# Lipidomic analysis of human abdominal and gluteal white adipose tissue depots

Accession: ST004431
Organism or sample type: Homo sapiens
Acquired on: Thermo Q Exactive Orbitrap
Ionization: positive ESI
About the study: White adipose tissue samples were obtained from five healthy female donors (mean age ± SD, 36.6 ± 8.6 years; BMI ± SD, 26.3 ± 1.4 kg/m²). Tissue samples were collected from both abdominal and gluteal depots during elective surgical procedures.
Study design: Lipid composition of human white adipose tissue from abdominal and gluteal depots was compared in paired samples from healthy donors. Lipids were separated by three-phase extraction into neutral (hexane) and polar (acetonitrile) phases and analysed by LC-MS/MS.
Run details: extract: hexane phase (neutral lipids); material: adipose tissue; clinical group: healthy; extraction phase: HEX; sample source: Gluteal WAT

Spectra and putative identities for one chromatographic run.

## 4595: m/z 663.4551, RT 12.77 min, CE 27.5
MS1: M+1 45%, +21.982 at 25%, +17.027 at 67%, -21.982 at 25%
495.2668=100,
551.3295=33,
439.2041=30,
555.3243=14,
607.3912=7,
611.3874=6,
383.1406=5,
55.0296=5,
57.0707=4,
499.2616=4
C42H63O4P, seen as [M+H]+. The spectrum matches Tris(2,4-di-tert-butylphenyl)phosphate, CC(C)(C)c1ccc(OP(=O)(Oc2ccc(C(C)(C)C)cc2C(C)(C)C)Oc2ccc(C(C)(C)C)cc2C(C)(C)C)c(C(C)(C)C)c1 (MSI level 2). Stereochemistry is not determined.
Annotated peaks: 439.2041 C26H32O4P+ | 495.2668 C30H40O4P+ | 551.3295 C34H48O4P+

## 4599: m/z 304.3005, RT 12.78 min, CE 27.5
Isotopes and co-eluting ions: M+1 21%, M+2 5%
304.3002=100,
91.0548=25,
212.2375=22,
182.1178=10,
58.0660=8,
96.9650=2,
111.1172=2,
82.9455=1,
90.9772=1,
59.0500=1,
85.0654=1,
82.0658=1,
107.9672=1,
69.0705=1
Benzododecinium, CCCCCCCCCCCC[N+](C)(C)Cc1ccccc1 or a close isomer (C21H38N, [M]+). Likely class: Benzene and substituted derivatives. Confidence 0.99.
Ranked candidates for C21H38N [M]+: Benzododecinium, CCCCCCCCCCCC[N+](C)(C)Cc1ccccc1 (99%) | none of these (1%)
Annotated peaks: 58.0660 C3H8N+ | 91.0548 C7H7+ | 111.1172 C8H15+ | 212.2375 C14H30N+ loss of C7H8 | 304.3002 precursor

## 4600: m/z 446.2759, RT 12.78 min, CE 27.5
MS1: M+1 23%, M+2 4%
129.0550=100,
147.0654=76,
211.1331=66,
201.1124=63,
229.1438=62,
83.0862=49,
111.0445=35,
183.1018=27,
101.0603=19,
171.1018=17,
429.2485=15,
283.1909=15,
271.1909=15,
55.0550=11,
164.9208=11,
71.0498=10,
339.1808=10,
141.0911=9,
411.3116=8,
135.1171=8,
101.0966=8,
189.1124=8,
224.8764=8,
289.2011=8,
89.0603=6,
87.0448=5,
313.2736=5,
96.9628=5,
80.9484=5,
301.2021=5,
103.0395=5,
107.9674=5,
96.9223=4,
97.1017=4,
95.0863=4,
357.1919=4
Ion C22H40NO8+, likely [M+NH4]+ of C22H36O8; structure open. Confidence 0.91.
Ranked candidates for C22H36O8 [M+NH4]+: O=C1CCCCC(=O)OCCCCOC(=O)CCCCC(=O)OCCCCCCO1 (in silico) (9%) | CC1(C)COC(=O)CCCCC(=O)OCC(C)(C)COC(=O)CCCCC(=O)OC1 (4%) | O=C1CCCCCCC(=O)OCCCCOC(=O)CCCCC(=O)OCCCCO1 (in silico) (3%) | none of these (84%)
Annotated peaks: 55.0550 C4H7+ | 71.0498 C4H7O+ | 83.0862 C6H11+ | 87.0448 C4H7O2+ | 89.0603 C4H9O2+ | 95.0863 C7H11+ | 97.1017 C7H13+ | 101.0603 C5H9O2+ | 101.0966 C6H13O+ | 103.0395 C4H7O3+ | 111.0445 C6H7O2+ | 129.0550 C6H9O3+ | 141.0911 C8H13O2+ | 147.0654 C6H11O4+ | 171.1018 C9H15O3+ | 183.1018 C10H15O3+ | 189.1124 C9H17O4+ | 201.1124 C10H17O4+ | 211.1331 C12H19O3+ | 229.1438 C12H21O4+ | 271.1909 C15H27O4+ | 283.1909 C16H27O4+ | 301.2021 C16H29O5+

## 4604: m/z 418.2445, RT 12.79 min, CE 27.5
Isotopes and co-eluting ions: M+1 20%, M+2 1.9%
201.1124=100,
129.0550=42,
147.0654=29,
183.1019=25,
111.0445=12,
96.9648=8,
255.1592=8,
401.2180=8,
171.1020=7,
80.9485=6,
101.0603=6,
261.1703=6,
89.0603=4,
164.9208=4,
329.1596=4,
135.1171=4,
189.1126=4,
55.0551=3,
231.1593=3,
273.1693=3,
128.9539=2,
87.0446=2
Composition C20H36NO8+; not identified further. Confidence 1.00.
Annotated peaks: 89.0603 C4H9O2+ | 101.0603 C5H9O2+ | 111.0445 C6H7O2+ | 129.0550 C6H9O3+ | 147.0654 C6H11O4+ | 171.1020 C9H15O3+ | 183.1019 C10H15O3+ | 201.1124 C10H17O4+ | 261.1703 C13H25O5+ | 401.2180 C20H33O8+ loss of NH3

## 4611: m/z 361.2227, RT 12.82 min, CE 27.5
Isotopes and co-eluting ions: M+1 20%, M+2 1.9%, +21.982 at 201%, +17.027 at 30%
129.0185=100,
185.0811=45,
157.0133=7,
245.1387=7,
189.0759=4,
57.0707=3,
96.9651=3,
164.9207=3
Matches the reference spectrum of Tributyl citrate. Formula C18H32O7, ion [M+H]+, structure CCCCOC(=O)CC(O)(CC(=O)OCCCC)C(=O)OCCCC. Compound class: Carboxylic acids and derivatives.
Annotated peaks: 57.0707 C4H9+ | 129.0185 C5H5O4+ | 157.0133 C6H5O5+ | 185.0811 C9H13O4+

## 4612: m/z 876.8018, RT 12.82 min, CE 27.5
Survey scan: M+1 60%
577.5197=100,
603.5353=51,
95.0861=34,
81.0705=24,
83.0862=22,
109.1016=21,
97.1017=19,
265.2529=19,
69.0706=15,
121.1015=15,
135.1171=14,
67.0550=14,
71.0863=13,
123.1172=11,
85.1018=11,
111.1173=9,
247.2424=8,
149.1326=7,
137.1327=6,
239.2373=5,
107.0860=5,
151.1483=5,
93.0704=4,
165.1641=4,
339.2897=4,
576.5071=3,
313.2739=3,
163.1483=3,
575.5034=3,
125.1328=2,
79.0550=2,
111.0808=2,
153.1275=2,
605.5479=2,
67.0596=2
Lipid: TG 52:2 (C55H102O6, [M+NH4]+). Sum composition; the individual chains are not resolved.
Annotated peaks: 67.0550 C5H7+ | 69.0706 C5H9+ | 71.0863 C5H11+ | 81.0705 C6H9+ | 83.0862 C6H11+ | 85.1018 C6H13+ | 95.0861 C7H11+ | 97.1017 C7H13+ | 107.0860 C8H11+ | 109.1016 C8H13+ | 111.1173 C8H15+ | 151.1483 C11H19+ | 239.2373 C16H31O+ | 247.2424 C18H31+ | 265.2529 C18H33O+

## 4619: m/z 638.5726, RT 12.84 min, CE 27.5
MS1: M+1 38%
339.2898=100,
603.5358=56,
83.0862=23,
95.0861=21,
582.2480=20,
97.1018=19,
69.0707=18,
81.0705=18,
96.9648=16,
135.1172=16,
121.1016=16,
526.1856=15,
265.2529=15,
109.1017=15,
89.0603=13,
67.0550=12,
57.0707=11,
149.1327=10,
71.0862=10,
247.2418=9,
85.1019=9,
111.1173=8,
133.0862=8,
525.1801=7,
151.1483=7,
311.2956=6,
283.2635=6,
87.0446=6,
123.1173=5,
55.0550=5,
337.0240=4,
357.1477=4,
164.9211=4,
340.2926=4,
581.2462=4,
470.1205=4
diacylglycerol; DG 18:1_18:1; C39H72O5; [M+NH4]+. Chain lengths come from the fragments; sn-positions and double-bond positions are open.
Annotated peaks: 55.0550 C4H7+ | 57.0707 C4H9+ | 67.0550 C5H7+ | 69.0707 C5H9+ | 71.0862 C5H11+ | 81.0705 C6H9+ | 83.0862 C6H11+ | 85.1019 C6H13+ | 87.0446 C4H7O2+ | 95.0861 C7H11+ | 97.1018 C7H13+ | 109.1017 C8H13+ | 111.1173 C8H15+ | 151.1483 C11H19+ | 265.2529 C18H33O+ | 311.2956 C20H39O2+ | 339.2898 C21H39O3+ | 603.5358 C39H71O4+ loss of H2O + NH3

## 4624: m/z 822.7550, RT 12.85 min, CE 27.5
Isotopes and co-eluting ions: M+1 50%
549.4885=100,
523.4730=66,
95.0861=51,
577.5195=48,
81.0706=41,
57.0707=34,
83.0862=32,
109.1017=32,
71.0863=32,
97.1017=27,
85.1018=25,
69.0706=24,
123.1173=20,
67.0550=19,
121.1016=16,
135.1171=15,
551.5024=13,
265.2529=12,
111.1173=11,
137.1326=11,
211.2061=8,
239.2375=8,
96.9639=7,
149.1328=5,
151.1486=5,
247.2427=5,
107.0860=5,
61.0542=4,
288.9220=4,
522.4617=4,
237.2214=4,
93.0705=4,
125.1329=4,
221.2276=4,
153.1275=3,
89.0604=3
[M+NH4]+ of TG 48:1, C51H96O6 (rule-based lipid annotation). Sum composition; the individual chains are not resolved.
Annotated peaks: 57.0707 C4H9+ | 67.0550 C5H7+ | 69.0706 C5H9+ | 71.0863 C5H11+ | 81.0706 C6H9+ | 83.0862 C6H11+ | 85.1018 C6H13+ | 95.0861 C7H11+ | 97.1017 C7H13+ | 107.0860 C8H11+ | 109.1017 C8H13+ | 111.1173 C8H15+ | 151.1486 C11H19+ | 211.2061 C14H27O+ | 239.2375 C16H31O+ | 247.2427 C18H31+ | 265.2529 C18H33O+ | 523.4730 C33H63O4+ | 549.4885 C35H65O4+

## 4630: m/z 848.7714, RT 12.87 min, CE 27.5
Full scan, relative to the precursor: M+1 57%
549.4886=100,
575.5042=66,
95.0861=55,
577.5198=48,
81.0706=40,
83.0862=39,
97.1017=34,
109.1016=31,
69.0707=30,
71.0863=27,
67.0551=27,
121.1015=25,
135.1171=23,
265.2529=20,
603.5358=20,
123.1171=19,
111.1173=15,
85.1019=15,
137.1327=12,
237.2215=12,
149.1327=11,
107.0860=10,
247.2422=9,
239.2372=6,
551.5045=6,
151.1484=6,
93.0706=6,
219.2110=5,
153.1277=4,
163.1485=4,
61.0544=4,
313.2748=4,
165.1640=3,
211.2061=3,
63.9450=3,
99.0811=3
[M+NH4]+ of TG 50:2, C53H98O6 (rule-based lipid annotation). Only the total of carbons and double bonds is known.
Annotated peaks: 67.0551 C5H7+ | 69.0707 C5H9+ | 71.0863 C5H11+ | 81.0706 C6H9+ | 83.0862 C6H11+ | 85.1019 C6H13+ | 93.0706 C7H9+ | 95.0861 C7H11+ | 97.1017 C7H13+ | 107.0860 C8H11+ | 109.1016 C8H13+ | 111.1173 C8H15+ | 151.1484 C11H19+ | 153.1277 C10H17O+ | 163.1485 C12H19+ | 219.2110 C16H27+ | 237.2215 C16H29O+ | 239.2372 C16H31O+ | 247.2422 C18H31+ | 265.2529 C18H33O+ | 549.4886 C35H65O4+ | 551.5045 C35H67O4+ | 575.5042 C37H67O4+ | 577.5198 C37H69O4+ | 603.5358 C39H71O4+

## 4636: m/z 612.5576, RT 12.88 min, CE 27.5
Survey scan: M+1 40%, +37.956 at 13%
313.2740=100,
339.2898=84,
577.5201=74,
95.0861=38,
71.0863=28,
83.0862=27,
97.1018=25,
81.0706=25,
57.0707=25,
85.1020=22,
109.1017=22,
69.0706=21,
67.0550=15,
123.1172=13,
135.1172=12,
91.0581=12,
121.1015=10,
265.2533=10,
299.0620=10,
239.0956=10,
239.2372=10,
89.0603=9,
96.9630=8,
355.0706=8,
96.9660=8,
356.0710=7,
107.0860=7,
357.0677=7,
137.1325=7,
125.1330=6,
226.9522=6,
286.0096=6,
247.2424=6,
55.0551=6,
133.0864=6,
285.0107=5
[M+NH4]+ of DG 16:0_18:1, C37H70O5 (rule-based lipid annotation). Chain lengths come from the fragments; sn-positions and double-bond positions are open.
Annotated peaks: 55.0551 C4H7+ | 57.0707 C4H9+ | 67.0550 C5H7+ | 69.0706 C5H9+ | 71.0863 C5H11+ | 81.0706 C6H9+ | 83.0862 C6H11+ | 85.1020 C6H13+ | 95.0861 C7H11+ | 97.1018 C7H13+ | 107.0860 C8H11+ | 109.1017 C8H13+ | 125.1330 C9H17+ | 239.2372 C16H31O+ | 247.2424 C18H31+ | 265.2533 C18H33O+ | 577.5201 C37H69O4+ loss of H2O + NH3

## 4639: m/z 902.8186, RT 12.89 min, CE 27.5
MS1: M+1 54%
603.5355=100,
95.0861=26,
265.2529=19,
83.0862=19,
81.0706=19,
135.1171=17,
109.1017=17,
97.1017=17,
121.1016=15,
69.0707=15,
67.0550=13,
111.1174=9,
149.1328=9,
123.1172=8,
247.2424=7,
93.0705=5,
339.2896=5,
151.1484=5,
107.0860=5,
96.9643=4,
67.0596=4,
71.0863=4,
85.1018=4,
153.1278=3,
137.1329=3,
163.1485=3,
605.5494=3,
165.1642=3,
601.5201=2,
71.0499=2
Lipid: TG 54:3 (C57H104O6, [M+NH4]+).
Annotated peaks: 67.0550 C5H7+ | 69.0707 C5H9+ | 81.0706 C6H9+ | 83.0862 C6H11+ | 93.0705 C7H9+ | 95.0861 C7H11+ | 97.1017 C7H13+ | 107.0860 C8H11+ | 109.1017 C8H13+ | 111.1174 C8H15+ | 151.1484 C11H19+ | 247.2424 C18H31+ | 265.2529 C18H33O+ | 603.5355 C39H71O4+

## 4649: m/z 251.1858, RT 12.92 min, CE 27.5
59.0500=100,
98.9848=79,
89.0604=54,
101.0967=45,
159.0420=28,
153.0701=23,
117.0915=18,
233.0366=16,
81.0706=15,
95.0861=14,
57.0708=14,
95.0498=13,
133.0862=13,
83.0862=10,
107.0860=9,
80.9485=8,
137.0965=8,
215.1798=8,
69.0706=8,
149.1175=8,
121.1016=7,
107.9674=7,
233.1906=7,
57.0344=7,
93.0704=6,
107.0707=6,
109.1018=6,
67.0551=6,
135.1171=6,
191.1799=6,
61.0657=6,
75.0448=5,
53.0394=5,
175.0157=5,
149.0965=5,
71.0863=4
Ion C12H27O5+, likely [M+H]+ of C12H26O5; structure open. Confidence 0.97.
Annotated peaks: 53.0394 C4H5+ | 57.0344 C3H5O+ | 57.0708 C4H9+ | 59.0500 C3H7O+ | 61.0657 C3H9O+ | 67.0551 C5H7+ | 69.0706 C5H9+ | 71.0863 C5H11+ | 75.0448 C3H7O2+ | 81.0706 C6H9+ | 83.0862 C6H11+ | 89.0604 C4H9O2+ | 93.0704 C7H9+ | 95.0498 C6H7O+ | 95.0861 C7H11+ | 101.0967 C6H13O+ | 107.0707 C4H11O3+ | 107.0860 C8H11+ | 109.1018 C8H13+ | 117.0915 C6H13O2+ | 133.0862 C6H13O3+ | 137.0965 C9H13O+ | 149.0965 C10H13O+

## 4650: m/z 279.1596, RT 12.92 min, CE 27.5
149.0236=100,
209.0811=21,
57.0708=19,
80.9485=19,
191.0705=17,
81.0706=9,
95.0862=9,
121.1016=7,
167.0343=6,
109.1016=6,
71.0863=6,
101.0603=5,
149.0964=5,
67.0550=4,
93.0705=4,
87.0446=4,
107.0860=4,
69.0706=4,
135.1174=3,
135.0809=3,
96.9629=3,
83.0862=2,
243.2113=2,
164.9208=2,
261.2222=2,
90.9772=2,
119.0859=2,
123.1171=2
Ion C16H23O4+, likely [M+H]+ of C16H22O4; structure open. Likely class: Benzene and substituted derivatives. Confidence 0.96.
Ranked candidates for C16H22O4 [M+H]+: 2-O-pentan-2-yl 1-O-propyl benzene-1,2-dicarboxylate, CCCOC(=O)c1ccccc1C(=O)OC(C)CCC (6%) | Dibutyl phthalate, CCCCOC(=O)c1ccccc1C(=O)OCCCC (4%) | Diisobutyl phthalate, CC(C)COC(=O)c1ccccc1C(=O)OCC(C)C (3%) | none of these (87%)
Annotated peaks: 57.0708 C4H9+ | 67.0550 C5H7+ | 71.0863 C5H11+ | 81.0706 C6H9+ | 87.0446 C4H7O2+ | 93.0705 C7H9+ | 95.0862 C7H11+ | 101.0603 C5H9O2+ | 109.1016 C8H13+ | 149.0236 C8H5O3+ | 149.0964 C10H13O+ | 167.0343 C8H7O4+ | 191.0705 C11H11O3+ loss of C5H12O | 209.0811 C11H13O4+ loss of C5H10

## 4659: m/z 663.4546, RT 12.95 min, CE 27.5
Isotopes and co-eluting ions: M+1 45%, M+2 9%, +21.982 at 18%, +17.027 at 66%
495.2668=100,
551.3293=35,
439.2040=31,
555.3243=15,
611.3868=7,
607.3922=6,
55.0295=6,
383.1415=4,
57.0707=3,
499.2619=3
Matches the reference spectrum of Tris(2,4-di-tert-butylphenyl)phosphate. Formula C42H63O4P, ion [M+H]+, structure CC(C)(C)c1ccc(OP(=O)(Oc2ccc(C(C)(C)C)cc2C(C)(C)C)Oc2ccc(C(C)(C)C)cc2C(C)(C)C)c(C(C)(C)C)c1. Belongs to Organic phosphoric acids and derivatives.
Annotated peaks: 383.1415 C22H24O4P+ | 439.2040 C26H32O4P+ | 495.2668 C30H40O4P+ | 551.3293 C34H48O4P+ | 607.3922 C38H56O4P+ loss of C4H8

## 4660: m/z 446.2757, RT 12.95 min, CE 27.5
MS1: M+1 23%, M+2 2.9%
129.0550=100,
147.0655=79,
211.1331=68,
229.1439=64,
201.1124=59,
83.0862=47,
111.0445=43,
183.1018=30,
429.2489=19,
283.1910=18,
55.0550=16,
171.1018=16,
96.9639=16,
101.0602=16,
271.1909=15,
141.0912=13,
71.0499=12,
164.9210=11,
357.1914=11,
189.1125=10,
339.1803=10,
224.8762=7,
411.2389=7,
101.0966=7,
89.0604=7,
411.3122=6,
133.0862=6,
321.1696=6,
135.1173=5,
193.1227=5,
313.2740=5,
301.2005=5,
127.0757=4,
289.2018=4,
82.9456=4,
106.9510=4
Ion C22H40NO8+, likely [M+NH4]+ of C22H36O8; structure open. Confidence 0.92.
Ranked candidates for C22H36O8 [M+NH4]+: O=C1CCCCC(=O)OCCCCOC(=O)CCCCC(=O)OCCCCCCO1 (in silico) (9%) | CC1(C)COC(=O)CCCCC(=O)OCC(C)(C)COC(=O)CCCCC(=O)OC1 (4%) | O=C1CCCCCCC(=O)OCCCCOC(=O)CCCCC(=O)OCCCCO1 (in silico) (3%) | none of these (84%)
Annotated peaks: 55.0550 C4H7+ | 71.0499 C4H7O+ | 83.0862 C6H11+ | 89.0604 C4H9O2+ | 101.0602 C5H9O2+ | 101.0966 C6H13O+ | 111.0445 C6H7O2+ | 127.0757 C7H11O2+ | 129.0550 C6H9O3+ | 133.0862 C6H13O3+ | 141.0912 C8H13O2+ | 147.0655 C6H11O4+ | 171.1018 C9H15O3+ | 183.1018 C10H15O3+ | 189.1125 C9H17O4+ | 193.1227 C12H17O2+ | 201.1124 C10H17O4+ | 211.1331 C12H19O3+ | 229.1439 C12H21O4+ | 271.1909 C15H27O4+ | 283.1910 C16H27O4+ | 289.2018 C15H29O5+ | 357.1914 C18H29O7+ loss of C4H11NO | 411.2389 C22H35O7+ loss of H2O + NH3 | 429.2489 C22H37O8+ loss of NH3

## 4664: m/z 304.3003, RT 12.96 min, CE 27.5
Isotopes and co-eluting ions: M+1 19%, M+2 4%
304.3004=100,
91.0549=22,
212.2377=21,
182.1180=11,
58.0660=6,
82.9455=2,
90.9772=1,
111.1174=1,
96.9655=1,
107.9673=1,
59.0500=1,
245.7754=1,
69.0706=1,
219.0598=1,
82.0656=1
Benzododecinium, CCCCCCCCCCCC[N+](C)(C)Cc1ccccc1 or a close isomer (C21H38N, [M]+). Confidence 0.99.
Ranked candidates for C21H38N [M]+: Benzododecinium, CCCCCCCCCCCC[N+](C)(C)Cc1ccccc1 (99%) | none of these (1%)
Annotated peaks: 58.0660 C3H8N+ | 91.0549 C7H7+ | 111.1174 C8H15+ | 212.2377 C14H30N+ loss of C7H8 | 304.3004 precursor

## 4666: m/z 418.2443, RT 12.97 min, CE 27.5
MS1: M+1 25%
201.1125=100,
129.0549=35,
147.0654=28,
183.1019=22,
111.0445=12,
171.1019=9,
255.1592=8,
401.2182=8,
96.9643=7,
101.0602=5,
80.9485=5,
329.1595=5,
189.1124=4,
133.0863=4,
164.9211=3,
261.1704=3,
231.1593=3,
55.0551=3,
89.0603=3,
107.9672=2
Composition C20H36NO8+; not identified further. Confidence 1.00.
Annotated peaks: 101.0602 C5H9O2+ | 111.0445 C6H7O2+ | 129.0549 C6H9O3+ | 147.0654 C6H11O4+ | 171.1019 C9H15O3+ | 183.1019 C10H15O3+ | 189.1124 C9H17O4+ | 201.1125 C10H17O4+ | 401.2182 C20H33O8+ loss of NH3

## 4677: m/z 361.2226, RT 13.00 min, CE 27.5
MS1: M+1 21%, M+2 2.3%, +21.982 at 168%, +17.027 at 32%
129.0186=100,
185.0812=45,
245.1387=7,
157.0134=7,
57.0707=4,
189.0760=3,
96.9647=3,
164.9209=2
Neutral formula C18H32O7 ([M+H]+); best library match Tributyl citrate, SMILES CCCCOC(=O)CC(O)(CC(=O)OCCCC)C(=O)OCCCC.
Annotated peaks: 57.0707 C4H9+ | 129.0186 C5H5O4+ | 157.0134 C6H5O5+ | 185.0812 C9H13O4+
